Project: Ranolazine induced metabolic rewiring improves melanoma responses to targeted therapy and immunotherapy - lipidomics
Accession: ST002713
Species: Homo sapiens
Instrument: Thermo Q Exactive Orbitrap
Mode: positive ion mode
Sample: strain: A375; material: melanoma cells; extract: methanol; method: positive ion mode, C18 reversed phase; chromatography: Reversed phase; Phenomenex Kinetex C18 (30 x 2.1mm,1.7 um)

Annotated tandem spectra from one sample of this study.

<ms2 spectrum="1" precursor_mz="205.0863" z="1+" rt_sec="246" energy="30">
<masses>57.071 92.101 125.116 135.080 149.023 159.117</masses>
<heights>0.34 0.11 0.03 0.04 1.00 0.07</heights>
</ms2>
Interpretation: Ion formula C12H13O3+; adduct and structure open.
Structure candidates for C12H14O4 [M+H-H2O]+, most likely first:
- Diethyl phthalate, CCOC(=O)c1ccccc1C(=O)OCC 0.30
- Monobutyl phthalate, CCCCOC(=O)c1ccccc1C(=O)O 0.08
- none of these 0.62
Peaks:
- m/z 57.071 C4H9+ (loss of C8H4O3)
- m/z 149.023 C8H5O3+ (loss of C4H8)

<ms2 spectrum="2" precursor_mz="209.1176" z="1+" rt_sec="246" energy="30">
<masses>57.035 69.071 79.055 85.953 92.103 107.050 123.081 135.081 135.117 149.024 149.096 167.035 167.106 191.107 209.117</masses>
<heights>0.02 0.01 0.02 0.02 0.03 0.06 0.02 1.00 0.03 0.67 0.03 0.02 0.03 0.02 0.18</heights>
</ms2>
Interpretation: Ion formula C12H17O3+; adduct and structure open. May be an in-source fragment.
Peaks:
- m/z 107.050 C7H7O+ (loss of C5H10O2)
- m/z 135.081 C9H11O+ (loss of C3H6O2)
- m/z 209.117 precursor

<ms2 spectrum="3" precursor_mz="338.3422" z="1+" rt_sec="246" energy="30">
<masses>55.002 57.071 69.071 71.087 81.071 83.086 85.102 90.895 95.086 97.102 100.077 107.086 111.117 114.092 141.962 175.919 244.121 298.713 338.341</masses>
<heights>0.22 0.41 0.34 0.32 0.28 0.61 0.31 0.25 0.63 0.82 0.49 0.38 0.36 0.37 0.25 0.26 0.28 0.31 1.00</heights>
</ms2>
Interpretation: Unassigned.

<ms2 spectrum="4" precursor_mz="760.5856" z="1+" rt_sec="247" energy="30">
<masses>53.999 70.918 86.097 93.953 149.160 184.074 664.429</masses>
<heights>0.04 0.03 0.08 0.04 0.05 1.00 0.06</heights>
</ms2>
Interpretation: [M+H]+ of PC 34:1, C42H82NO8P (rule-based lipid annotation). Sum composition; the individual chains are not resolved.
Peaks:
- m/z 86.097 C5H12N+
- m/z 184.074 C5H15NO4P+

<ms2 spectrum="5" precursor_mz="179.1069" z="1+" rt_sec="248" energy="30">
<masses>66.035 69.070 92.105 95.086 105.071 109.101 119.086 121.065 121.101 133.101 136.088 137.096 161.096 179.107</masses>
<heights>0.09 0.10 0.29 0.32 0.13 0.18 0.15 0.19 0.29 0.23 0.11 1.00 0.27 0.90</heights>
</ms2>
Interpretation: Ion formula C11H15O2+; adduct and structure open.
Peaks:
- m/z 69.070 C5H9+ (loss of C6H6O2)
- m/z 95.086 C7H11+ (loss of C4H4O2)
- m/z 105.071 C8H9+ (loss of C3H6O2)
- m/z 109.101 C8H13+ (loss of C3H2O2)
- m/z 119.086 C9H11+ (loss of C2H4O2)
- m/z 121.065 C8H9O+ (loss of C3H6O)
- m/z 121.101 C9H13+ (loss of C2H2O2)
- m/z 136.088 C9H12O+•
- m/z 137.096 C9H13O+ (loss of C2H2O)
- m/z 161.096 C11H13O+ (loss of H2O)
- m/z 179.107 precursor

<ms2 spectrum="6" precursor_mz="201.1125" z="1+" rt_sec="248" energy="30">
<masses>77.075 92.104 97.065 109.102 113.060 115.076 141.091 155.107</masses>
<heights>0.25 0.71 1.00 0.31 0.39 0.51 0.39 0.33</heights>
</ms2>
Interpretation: Ion formula C10H17O4+; adduct and structure open.
Peaks:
- m/z 97.065 C6H9O+ (loss of C4H8O3)
- m/z 109.102 C8H13+ (loss of C2H4O4)
- m/z 113.060 C6H9O2+ (loss of C4H8O2)
- m/z 115.076 C6H11O2+ (loss of C4H6O2)
- m/z 141.091 C8H13O2+ (loss of C2H4O2)
- m/z 155.107 C9H15O2+ (loss of CH2O2)

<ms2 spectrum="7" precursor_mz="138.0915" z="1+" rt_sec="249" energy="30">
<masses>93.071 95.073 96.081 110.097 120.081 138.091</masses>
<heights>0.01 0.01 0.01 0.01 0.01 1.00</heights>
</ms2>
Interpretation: Ion formula C8H12NO+; adduct and structure open.
Peaks:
- m/z 93.071 C7H9+ (loss of CH3NO)
- m/z 96.081 C6H10N+ (loss of C2H2O)
- m/z 110.097 C7H12N+ (loss of CO)
- m/z 120.081 C8H10N+ (loss of H2O)
- m/z 138.091 precursor

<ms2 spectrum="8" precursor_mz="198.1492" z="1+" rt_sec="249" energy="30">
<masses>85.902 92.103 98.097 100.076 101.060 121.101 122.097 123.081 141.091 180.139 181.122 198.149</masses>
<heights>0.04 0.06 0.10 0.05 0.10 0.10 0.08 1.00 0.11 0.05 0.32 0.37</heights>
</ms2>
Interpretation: Ion formula C11H20NO2+; adduct and structure open.
Peaks:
- m/z 98.097 C6H12N+ (loss of C5H8O2)
- m/z 100.076 C5H10NO+ (loss of C6H10O)
- m/z 101.060 C5H9O2+ (loss of C6H11N)
- m/z 121.101 C9H13+ (loss of C2H7NO2)
- m/z 122.097 C8H12N+ (loss of C3H8O2)
- m/z 123.081 C8H11O+ (loss of C3H9NO)
- m/z 141.091 C8H13O2+ (loss of C3H7N)
- m/z 180.139 C11H18NO+ (loss of H2O)
- m/z 198.149 precursor

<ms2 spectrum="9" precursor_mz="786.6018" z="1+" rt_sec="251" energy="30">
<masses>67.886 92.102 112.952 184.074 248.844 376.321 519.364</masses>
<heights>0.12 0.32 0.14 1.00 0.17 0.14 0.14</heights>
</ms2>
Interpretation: PC 36:2, C44H84NO8P, [M+H]+; phosphatidylcholine by its class-specific fragments.
Peaks:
- m/z 184.074 C5H15NO4P+

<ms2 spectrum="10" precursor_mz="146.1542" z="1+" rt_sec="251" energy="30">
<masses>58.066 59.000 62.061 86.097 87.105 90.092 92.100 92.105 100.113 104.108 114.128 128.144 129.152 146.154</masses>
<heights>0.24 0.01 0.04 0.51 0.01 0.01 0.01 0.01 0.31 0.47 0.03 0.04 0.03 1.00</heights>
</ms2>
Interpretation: C8H20NO+; most likely C8H19NO as [M+H]+. No structure assigned. Likely class: Organonitrogen compounds.
Structure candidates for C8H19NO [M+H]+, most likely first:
- N-ethyl-N-propylpropan-1-amine oxide, CCC[N+]([O-])(CC)CCC 0.31
- CCCC[N+](C)([O-])CCC (in silico) 0.06
- none of these 0.63
Peaks:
- m/z 58.066 C3H8N+ (loss of C5H12O)
- m/z 62.061 C2H8NO+ (loss of C6H12)
- m/z 86.097 C5H12N+ (loss of C3H8O)
- m/z 100.113 C6H14N+ (loss of C2H6O)
- m/z 104.108 C5H14NO+ (loss of C3H6)
- m/z 114.128 C7H16N+ (loss of CH4O)
- m/z 128.144 C8H18N+ (loss of H2O)
- m/z 146.154 precursor

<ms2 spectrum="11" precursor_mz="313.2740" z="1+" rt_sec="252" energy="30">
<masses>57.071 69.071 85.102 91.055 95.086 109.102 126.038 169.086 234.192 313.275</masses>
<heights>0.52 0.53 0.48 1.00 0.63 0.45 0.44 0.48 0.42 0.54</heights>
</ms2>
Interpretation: C19H37O3+; most likely C19H36O3 as [M+H]+. No structure assigned.
Peaks:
- m/z 57.071 C4H9+
- m/z 69.071 C5H9+
- m/z 85.102 C6H13+
- m/z 91.055 C7H7+
- m/z 95.086 C7H11+
- m/z 109.102 C8H13+
- m/z 313.275 precursor

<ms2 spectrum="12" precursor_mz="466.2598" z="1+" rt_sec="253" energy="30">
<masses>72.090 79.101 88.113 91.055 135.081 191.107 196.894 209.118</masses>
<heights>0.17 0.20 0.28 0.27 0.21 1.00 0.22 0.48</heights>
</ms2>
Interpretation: Ion formula C28H36NO5+; adduct and structure open. Likely class: Benzene and substituted derivatives.
Peaks:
- m/z 91.055 C7H7+
- m/z 135.081 C9H11O+
- m/z 191.107 C12H15O2+
- m/z 209.118 C12H17O3+

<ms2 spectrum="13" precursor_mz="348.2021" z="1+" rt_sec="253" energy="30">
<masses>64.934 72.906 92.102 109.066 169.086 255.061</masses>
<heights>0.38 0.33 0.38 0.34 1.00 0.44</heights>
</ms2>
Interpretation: Unassigned.

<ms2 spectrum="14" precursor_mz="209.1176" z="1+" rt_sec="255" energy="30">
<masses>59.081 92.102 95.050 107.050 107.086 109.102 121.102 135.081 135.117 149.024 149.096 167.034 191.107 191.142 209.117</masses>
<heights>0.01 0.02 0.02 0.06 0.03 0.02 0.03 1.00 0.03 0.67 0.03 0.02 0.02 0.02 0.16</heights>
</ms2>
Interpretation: Ion formula C12H17O3+; adduct and structure open. May be an in-source fragment.
Peaks:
- m/z 107.050 C7H7O+ (loss of C5H10O2)
- m/z 135.081 C9H11O+ (loss of C3H6O2)
- m/z 209.117 precursor

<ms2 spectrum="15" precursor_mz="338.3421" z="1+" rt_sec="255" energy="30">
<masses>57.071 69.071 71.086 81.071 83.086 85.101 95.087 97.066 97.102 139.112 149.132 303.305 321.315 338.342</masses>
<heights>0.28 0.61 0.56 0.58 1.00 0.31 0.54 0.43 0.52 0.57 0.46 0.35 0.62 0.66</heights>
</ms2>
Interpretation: Ion formula C22H44NO+; adduct and structure open. Likely class: Fatty Acyls.
Peaks:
- m/z 57.071 C4H9+
- m/z 69.071 C5H9+
- m/z 71.086 C5H11+
- m/z 81.071 C6H9+
- m/z 83.086 C6H11+
- m/z 85.101 C6H13+
- m/z 95.087 C7H11+
- m/z 97.066 C6H9O+
- m/z 97.102 C7H13+
- m/z 139.112 C9H15O+ (loss of C13H29N)
- m/z 338.342 precursor

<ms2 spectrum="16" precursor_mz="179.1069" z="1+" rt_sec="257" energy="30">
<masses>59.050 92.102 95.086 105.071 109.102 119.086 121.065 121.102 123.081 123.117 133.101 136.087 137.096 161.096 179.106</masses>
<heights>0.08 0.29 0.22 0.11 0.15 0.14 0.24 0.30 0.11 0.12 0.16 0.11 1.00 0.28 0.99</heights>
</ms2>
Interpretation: Ion formula C11H15O2+; adduct and structure open.
Peaks:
- m/z 59.050 C3H7O+ (loss of C8H8O)
- m/z 95.086 C7H11+ (loss of C4H4O2)
- m/z 105.071 C8H9+ (loss of C3H6O2)
- m/z 109.102 C8H13+ (loss of C3H2O2)
- m/z 119.086 C9H11+ (loss of C2H4O2)
- m/z 121.065 C8H9O+ (loss of C3H6O)
- m/z 121.102 C9H13+ (loss of C2H2O2)
- m/z 123.081 C8H11O+ (loss of C3H4O)
- m/z 123.117 C9H15+ (loss of C2O2)
- m/z 133.101 C10H13+ (loss of CH2O2)
- m/z 137.096 C9H13O+ (loss of C2H2O)
- m/z 161.096 C11H13O+ (loss of H2O)
- m/z 179.106 precursor

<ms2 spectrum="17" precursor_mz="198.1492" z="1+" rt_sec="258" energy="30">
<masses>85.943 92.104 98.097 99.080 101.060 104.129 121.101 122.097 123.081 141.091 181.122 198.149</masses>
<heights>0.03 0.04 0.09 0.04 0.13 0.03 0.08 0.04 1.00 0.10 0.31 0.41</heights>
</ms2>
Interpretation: Ion formula C11H20NO2+; adduct and structure open.
Peaks:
- m/z 98.097 C6H12N+ (loss of C5H8O2)
- m/z 99.080 C6H11O+ (loss of C5H9NO)
- m/z 101.060 C5H9O2+ (loss of C6H11N)
- m/z 121.101 C9H13+ (loss of C2H7NO2)
- m/z 122.097 C8H12N+ (loss of C3H8O2)
- m/z 123.081 C8H11O+ (loss of C3H9NO)
- m/z 141.091 C8H13O2+ (loss of C3H7N)
- m/z 198.149 precursor

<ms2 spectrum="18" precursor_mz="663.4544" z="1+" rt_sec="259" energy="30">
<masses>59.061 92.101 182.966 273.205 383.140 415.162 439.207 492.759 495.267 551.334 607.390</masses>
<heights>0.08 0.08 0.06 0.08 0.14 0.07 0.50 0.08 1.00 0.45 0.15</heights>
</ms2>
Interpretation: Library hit: Tris(2,4-di-tert-butylphenyl)phosphate; C42H63O4P; [M+H]+; CC(C)(C)c1ccc(OP(=O)(Oc2ccc(C(C)(C)C)cc2C(C)(C)C)Oc2ccc(C(C)(C)C)cc2C(C)(C)C)c(C(C)(C)C)c1. A positional isomer or stereoisomer could give the same spectrum. (Organic acids and derivatives / Organic phosphoric acids and derivatives).
Peaks:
- m/z 439.207 C26H32O4P+
- m/z 551.334 C34H48O4P+ (loss of C8H16)

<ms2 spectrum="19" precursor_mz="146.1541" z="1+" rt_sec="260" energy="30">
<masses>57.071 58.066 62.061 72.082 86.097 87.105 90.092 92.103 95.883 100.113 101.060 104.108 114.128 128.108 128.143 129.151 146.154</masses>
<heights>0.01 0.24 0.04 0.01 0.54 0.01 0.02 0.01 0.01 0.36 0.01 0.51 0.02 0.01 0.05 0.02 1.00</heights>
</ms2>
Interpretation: C8H20NO+; most likely C8H19NO as [M+H]+. No structure assigned. Likely class: Organonitrogen compounds.
Structure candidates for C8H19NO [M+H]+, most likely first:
- N-ethyl-N-propylpropan-1-amine oxide, CCC[N+]([O-])(CC)CCC 0.31
- CCCC[N+](C)([O-])CCC (in silico) 0.06
- none of these 0.63
Peaks:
- m/z 58.066 C3H8N+ (loss of C5H12O)
- m/z 62.061 C2H8NO+ (loss of C6H12)
- m/z 86.097 C5H12N+ (loss of C3H8O)
- m/z 100.113 C6H14N+ (loss of C2H6O)
- m/z 104.108 C5H14NO+ (loss of C3H6)
- m/z 128.143 C8H18N+ (loss of H2O)
- m/z 146.154 precursor

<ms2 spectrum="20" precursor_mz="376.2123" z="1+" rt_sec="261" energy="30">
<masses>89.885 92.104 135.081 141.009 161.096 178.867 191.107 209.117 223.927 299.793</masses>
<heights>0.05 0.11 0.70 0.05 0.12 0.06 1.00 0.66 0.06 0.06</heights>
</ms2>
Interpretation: Ion formula C21H30NO5+; adduct and structure open. This ion alone may not settle the call.
Peaks:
- m/z 135.081 C9H11O+
- m/z 191.107 C12H15O2+ (loss of C9H15NO3)
- m/z 209.117 C12H17O3+ (loss of C9H13NO2)
